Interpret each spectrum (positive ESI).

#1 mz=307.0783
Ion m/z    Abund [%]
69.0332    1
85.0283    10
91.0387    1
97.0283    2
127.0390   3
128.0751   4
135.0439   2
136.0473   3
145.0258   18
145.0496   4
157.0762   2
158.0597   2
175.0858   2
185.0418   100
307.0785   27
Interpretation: Ion C13H16NaO7+, likely [M+Na]+ of C13H16O7; structure open. Likely class: Organooxygen compounds. Estimated probability 0.95. Eluted at 244 s.
Structure candidates for C13H16O7 [M+Na]+, most likely first: 0.28 Benzoyl-beta-D-glucoside, O=C(OC1OC(CO)C(O)C(O)C1O)c1ccccc1; 0.21 Helicin, O=Cc1ccccc1OC1OC(CO)C(O)C(O)C1O; 0.04 Helicid, O=Cc1ccc(OC2OC(CO)C(O)C(O)C2O)cc1; 0.47 not listed

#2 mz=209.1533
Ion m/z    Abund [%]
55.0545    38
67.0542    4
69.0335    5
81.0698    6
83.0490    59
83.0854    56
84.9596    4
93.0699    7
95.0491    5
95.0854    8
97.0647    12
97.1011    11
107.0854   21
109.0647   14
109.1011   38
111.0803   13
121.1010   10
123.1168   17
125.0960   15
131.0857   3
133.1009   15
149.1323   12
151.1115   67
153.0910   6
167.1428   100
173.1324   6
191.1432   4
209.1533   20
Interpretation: Ion formula C13H21O2+; adduct and structure open. Estimated probability 1.00. Eluted at 245 s.

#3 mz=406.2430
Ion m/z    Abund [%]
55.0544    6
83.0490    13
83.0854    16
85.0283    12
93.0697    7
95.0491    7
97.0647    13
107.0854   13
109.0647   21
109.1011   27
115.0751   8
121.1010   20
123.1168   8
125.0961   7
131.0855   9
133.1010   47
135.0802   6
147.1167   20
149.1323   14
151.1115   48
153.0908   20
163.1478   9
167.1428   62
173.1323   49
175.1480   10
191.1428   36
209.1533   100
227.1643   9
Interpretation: Ion C19H36NO8+, likely [M+NH4]+ of C19H32O8; structure open. Estimated probability 0.99. Eluted at 245 s.

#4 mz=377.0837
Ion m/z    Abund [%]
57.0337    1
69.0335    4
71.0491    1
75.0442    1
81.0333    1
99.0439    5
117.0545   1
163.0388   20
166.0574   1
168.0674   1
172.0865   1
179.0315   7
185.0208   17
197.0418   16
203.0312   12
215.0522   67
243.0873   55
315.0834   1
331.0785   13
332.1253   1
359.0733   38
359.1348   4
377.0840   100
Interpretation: [M+Na]+ of C16H18O9: Chlorogenic Acid, O=C(C=Cc1ccc(O)c(O)c1)OC1CC(O)(C(=O)O)CC(O)C1O, or an isomer much like it. Likely class: Organooxygen compounds. Estimated probability 0.99. Eluted at 248 s.
Structure candidates for C16H18O9 [M+Na]+, most likely first: 0.41 Chlorogenic Acid, O=C(C=Cc1ccc(O)c(O)c1)OC1CC(O)(C(=O)O)CC(O)C1O; 0.23 Cryptochlorogenic acid, O=C(C=Cc1ccc(O)c(O)c1)OC1C(O)CC(O)(C(=O)O)CC1O; 0.06 1-Caffeoylquinic acid, O=C(C=Cc1ccc(O)c(O)c1)OC1(C(=O)O)CC(O)C(O)C(O)C1; 0.05 O=C(C=Cc1ccc(O)c(O)c1)OC1CC(O)CC(O)(C(=O)O)C1O; 0.04 O=C(C=Cc1cccc(O)c1O)OC1C(O)CC(O)(C(=O)O)CC1O; 0.21 not listed

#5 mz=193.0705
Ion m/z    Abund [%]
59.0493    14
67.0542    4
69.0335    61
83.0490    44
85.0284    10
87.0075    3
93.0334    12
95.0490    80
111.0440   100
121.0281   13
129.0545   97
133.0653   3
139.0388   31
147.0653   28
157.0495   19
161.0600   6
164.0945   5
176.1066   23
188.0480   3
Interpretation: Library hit: Quinic acid; C7H12O6; [M+H]+; OC1(C(=O)O)CC(O)C(O)C(O)C1. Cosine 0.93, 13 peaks. Eluted at 249 s.

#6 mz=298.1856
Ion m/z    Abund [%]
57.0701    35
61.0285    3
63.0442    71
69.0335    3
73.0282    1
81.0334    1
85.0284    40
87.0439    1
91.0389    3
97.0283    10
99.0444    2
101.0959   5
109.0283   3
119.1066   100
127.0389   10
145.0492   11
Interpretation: Ion C12H28NO7+, likely [M+NH4]+ of C12H24O7; structure open. Estimated probability 1.00. Eluted at 253 s.
Structure candidates for C12H24O7 [M+NH4]+, most likely first: 0.19 2-(2-butoxyethoxy)-6-(hydroxymethyl)oxane-3,4,5-triol, CCCCOCCOC1OC(CO)C(O)C(O)C1O (in silico); 0.81 not listed

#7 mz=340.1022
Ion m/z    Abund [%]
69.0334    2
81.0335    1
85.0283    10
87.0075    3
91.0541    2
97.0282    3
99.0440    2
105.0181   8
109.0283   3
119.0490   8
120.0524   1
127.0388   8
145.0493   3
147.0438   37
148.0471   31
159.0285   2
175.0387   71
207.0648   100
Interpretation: Ion formula C15H18NO8+; adduct and structure open. Estimated probability 1.00. Eluted at 262 s.

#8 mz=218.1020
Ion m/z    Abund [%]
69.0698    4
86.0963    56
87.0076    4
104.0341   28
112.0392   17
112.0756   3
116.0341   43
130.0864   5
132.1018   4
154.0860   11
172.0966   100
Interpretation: Ion C9H16NO5+, likely [M+H]+ of C9H15NO5; structure open. Estimated probability 1.00. Eluted at 264 s.
Structure candidates for C9H15NO5 [M+H]+, most likely first: 0.20 2-[(2-carboxyacetyl)amino]-4-methylpentanoic acid, CC(C)CC(NC(=O)CC(=O)O)C(=O)O (in silico); 0.80 not listed

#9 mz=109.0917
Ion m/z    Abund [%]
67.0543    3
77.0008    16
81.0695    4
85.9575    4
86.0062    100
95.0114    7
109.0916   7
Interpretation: Unknown. Eluted at 267 s.

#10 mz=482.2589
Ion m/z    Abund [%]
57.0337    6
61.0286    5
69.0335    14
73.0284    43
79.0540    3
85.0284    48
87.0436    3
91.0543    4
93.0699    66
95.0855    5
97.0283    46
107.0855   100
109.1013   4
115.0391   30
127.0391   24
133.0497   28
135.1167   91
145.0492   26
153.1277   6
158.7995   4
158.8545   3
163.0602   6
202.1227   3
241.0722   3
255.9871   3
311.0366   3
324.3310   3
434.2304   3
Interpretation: Ion C21H40NO11+, likely [M+NH4]+ of C21H36O11; structure open. Estimated probability 0.99. Eluted at 268 s.

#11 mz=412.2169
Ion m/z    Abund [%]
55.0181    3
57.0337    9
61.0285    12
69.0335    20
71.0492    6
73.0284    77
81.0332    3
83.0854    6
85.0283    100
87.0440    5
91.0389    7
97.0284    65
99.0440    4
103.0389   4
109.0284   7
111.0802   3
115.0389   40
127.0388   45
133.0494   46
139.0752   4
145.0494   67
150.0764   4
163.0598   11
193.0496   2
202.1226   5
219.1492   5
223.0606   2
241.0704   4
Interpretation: [M+NH4]+ of C17H30O10: 3-Hexenylvicianoside, CCC=CCCOC1OC(COC2OCC(O)C(O)C2O)C(O)C(O)C1O, or an isomer much like it. Estimated probability 0.96. Eluted at 270 s.
Structure candidates for C17H30O10 [M+NH4]+, most likely first: 0.21 3-Hexenylvicianoside, CCC=CCCOC1OC(COC2OCC(O)C(O)C2O)C(O)C(O)C1O; 0.79 not listed

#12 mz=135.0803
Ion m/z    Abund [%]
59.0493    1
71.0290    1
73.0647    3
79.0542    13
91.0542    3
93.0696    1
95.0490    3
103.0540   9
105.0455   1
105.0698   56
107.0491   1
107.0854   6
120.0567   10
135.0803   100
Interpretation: Ion formula C9H11O+; adduct and structure open. Possibly formed in the source. Estimated probability 1.00. Eluted at 273 s.

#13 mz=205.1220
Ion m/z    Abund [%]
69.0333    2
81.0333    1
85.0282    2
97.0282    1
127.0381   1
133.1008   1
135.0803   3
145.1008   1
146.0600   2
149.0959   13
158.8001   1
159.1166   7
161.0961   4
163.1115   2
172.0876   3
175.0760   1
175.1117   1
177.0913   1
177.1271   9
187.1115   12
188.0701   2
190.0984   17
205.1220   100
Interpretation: Ion formula C13H17O2+; adduct and structure open. Estimated probability 1.00. Eluted at 275 s.

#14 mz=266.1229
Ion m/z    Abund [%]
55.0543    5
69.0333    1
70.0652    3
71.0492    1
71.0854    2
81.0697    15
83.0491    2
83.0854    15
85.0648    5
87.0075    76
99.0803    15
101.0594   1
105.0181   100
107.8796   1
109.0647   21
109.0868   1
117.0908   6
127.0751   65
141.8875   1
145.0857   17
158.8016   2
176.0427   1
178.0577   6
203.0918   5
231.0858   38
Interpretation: Ion C10H20NO7+, likely [M+NH4]+ of C10H16O7; structure open. Estimated probability 0.99. Eluted at 280 s.

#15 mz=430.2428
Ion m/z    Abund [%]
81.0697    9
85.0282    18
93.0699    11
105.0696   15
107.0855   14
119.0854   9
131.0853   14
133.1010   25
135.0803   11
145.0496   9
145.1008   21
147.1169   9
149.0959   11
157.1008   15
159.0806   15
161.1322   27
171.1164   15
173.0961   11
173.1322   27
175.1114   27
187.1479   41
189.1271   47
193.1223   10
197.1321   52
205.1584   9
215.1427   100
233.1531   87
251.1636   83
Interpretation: Ion C21H36NO8+, likely [M+NH4]+ of C21H32O8; structure open. Estimated probability 0.99. Eluted at 280 s.

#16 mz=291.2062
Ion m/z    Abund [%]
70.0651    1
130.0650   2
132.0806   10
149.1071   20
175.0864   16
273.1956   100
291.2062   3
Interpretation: Ion C17H27N2O2+, likely [M+H]+ of C17H26N2O2; structure open. Estimated probability 1.00. Eluted at 285 s.

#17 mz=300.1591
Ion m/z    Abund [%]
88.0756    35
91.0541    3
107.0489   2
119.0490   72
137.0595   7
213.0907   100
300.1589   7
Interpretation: Ion C18H22NO3+, likely [M+H]+ of C18H21NO3; structure open. Estimated probability 0.99. Eluted at 289 s.

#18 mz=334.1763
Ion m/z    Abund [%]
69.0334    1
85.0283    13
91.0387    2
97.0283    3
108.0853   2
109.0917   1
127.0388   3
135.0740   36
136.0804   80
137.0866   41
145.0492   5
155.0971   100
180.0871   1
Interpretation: Unassigned. Eluted at 299 s.

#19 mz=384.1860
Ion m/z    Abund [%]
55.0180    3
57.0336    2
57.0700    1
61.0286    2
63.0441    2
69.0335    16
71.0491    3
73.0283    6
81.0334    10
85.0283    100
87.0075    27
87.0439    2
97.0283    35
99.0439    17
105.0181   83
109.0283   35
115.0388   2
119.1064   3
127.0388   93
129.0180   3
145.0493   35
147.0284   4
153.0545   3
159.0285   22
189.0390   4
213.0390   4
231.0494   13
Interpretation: Ion C15H30NO10+, likely [M+NH4]+ of C15H26O10; structure open. Estimated probability 1.00. Eluted at 303 s.
Structure candidates for C15H26O10 [M+NH4]+, most likely first: 0.19 CCCCOCCOC1OC(COC(=O)CC(=O)O)C(O)C(O)C1O (in silico); 0.81 not listed

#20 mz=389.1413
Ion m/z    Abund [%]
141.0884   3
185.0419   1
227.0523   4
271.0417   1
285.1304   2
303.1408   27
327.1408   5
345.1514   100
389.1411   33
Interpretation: Ion C15H26NaO10+, likely [M+Na]+ of C15H26O10; structure open. Estimated probability 0.99. Eluted at 303 s.

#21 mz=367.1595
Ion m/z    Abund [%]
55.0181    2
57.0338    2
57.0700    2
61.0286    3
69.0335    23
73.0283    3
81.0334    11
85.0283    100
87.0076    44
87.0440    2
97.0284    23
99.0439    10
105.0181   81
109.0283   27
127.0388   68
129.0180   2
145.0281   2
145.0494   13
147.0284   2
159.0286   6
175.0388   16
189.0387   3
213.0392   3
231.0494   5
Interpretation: Ion C15H27O10+, likely [M+H]+ of C15H26O10; structure open. Estimated probability 0.99. Eluted at 303 s.
Structure candidates for C15H26O10 [M+H]+, most likely first: 0.15 CCCCOCCOC1OC(COC(=O)CC(=O)O)C(O)C(O)C1O (in silico); 0.85 not listed

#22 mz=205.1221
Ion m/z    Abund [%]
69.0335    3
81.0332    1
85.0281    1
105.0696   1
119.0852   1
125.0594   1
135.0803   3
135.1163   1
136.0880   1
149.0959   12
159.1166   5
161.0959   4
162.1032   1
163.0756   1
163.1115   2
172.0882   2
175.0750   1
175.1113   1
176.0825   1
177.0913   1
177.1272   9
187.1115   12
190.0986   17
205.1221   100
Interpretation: Ion formula C13H17O2+; adduct and structure open. Estimated probability 1.00. Eluted at 304 s.

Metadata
Source: Nicotiana benthamiana
Mass spectrometer: Q Exactive
Genotype: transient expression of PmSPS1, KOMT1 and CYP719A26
Treatment: fed cinnamic acid-d6
Data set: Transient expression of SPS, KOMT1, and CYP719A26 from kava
